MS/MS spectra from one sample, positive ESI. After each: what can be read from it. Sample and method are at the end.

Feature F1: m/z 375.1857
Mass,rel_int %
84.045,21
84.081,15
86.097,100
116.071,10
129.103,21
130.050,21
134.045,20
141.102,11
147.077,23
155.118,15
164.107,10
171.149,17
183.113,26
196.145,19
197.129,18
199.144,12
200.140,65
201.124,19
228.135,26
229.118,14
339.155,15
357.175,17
Peaks explained: 228.135 C10H18N3O3+, 200.140 C9H18N3O2+, 183.113 C9H15N2O2+, 147.077 C5H11N2O3+, 129.103 C6H13N2O+, 86.097 C5H12N+. C15H27N4O7+; most likely C15H26N4O7 as [M+H]+. No structure assigned. Observed at 40 s.

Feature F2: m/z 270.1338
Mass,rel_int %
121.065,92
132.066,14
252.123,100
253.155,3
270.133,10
C13H20NO5+; most likely C13H19NO5 as [M+H]+. No structure assigned. Observed at 37 s.

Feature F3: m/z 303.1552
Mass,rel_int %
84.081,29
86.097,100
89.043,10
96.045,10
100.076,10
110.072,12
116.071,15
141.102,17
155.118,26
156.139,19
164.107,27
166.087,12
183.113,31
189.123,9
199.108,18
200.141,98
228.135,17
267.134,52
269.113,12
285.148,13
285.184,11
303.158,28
Peaks explained: 267.134 C13H19N2O4+, 86.097 C5H12N+. Best ion formula, uncertain: C13H23N2O6+. Observed at 38 s.

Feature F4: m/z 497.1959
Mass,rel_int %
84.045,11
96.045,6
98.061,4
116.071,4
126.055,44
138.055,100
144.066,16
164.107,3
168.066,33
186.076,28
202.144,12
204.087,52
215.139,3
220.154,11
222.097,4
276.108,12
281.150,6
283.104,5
[M+H]+ of (NAG)(NAM)-None (C19H32N2O13); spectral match. CC(=O)NC1C(OC2C(CO)OC(O)C(NC(C)=O)C2OC(C)C(=O)O)OC(CO)C(O)C1O. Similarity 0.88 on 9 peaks. Observed at 36 s.

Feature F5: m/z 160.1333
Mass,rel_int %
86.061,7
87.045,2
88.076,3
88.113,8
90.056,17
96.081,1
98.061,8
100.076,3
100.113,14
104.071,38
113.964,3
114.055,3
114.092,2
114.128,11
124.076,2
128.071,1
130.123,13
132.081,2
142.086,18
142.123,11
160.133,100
Assigned ions: 104.071 C4H10NO2+, 100.113 C6H14N+, 90.056 C3H8NO2+. Composition C8H18NO2+; not identified further. Observed at 35 s.

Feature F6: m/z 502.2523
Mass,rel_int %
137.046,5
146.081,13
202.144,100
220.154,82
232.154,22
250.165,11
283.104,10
Not annotated. Observed at 38 s.

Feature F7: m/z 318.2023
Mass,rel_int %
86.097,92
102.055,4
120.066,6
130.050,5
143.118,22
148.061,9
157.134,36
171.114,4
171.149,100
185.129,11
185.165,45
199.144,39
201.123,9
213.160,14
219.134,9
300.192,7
Fragments: 199.144 C10H19N2O2+, 185.165 C10H21N2O+, 171.149 C9H19N2O+, 157.134 C8H17N2O+, 143.118 C7H15N2O+, 86.097 C5H12N+. C14H28N3O5+; most likely C14H27N3O5 as [M+H]+. No structure assigned. Observed at 39 s.

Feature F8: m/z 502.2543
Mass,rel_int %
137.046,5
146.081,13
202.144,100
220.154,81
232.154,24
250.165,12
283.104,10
No confident match or formula. Observed at 37 s.

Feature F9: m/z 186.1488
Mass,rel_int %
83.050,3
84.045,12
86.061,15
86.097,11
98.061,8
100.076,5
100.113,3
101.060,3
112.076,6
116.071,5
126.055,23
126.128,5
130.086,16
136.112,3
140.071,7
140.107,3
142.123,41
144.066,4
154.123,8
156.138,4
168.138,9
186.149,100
Composition C10H20NO2+; not identified further. Observed at 36 s.

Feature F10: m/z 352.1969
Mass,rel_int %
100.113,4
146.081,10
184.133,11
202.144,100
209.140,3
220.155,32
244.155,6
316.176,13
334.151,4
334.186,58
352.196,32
Assigned ions: 334.186 C15H28NO7+, 220.155 C10H22NO4+, 202.144 C10H20NO3+. C15H30NO8+; most likely C15H29NO8 as [M+H]+. No structure assigned. Observed at 40 s.

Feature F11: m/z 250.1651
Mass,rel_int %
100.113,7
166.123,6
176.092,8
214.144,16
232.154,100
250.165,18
Composition C11H24NO5+; not identified further. Likely class: Organooxygen compounds. Observed at 35 s.

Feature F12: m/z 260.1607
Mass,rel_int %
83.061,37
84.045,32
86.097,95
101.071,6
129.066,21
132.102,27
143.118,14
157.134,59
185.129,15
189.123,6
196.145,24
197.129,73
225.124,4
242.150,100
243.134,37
Main product ions: 242.150 C11H20N3O3+, 86.097 C5H12N+. C11H22N3O4+; most likely C11H21N3O4 as [M+H]+. No structure assigned. Likely class: Carboxylic acids and derivatives. Observed at 40 s.
Candidates for C11H21N3O4 [M+H]+, with the chance of each: Gln-Ile, CCC(C)C(NC(=O)C(N)CCC(N)=O)C(=O)O: 0.10; Gln-Leu, CC(C)CC(NC(=O)C(N)CCC(N)=O)C(=O)O: 0.06; something else: 0.84

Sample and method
Organism or sample type: Mus musculus
Instrument: Q Exactive
Study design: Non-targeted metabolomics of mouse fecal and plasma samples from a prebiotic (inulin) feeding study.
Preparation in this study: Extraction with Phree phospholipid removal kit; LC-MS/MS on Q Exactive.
Run details: treatment: inulin prebiotic; extract: Phree phospholipid removal kit; material: feces
Data set: Plasma and Fecal Samples
Tags: metabolomics, plasma
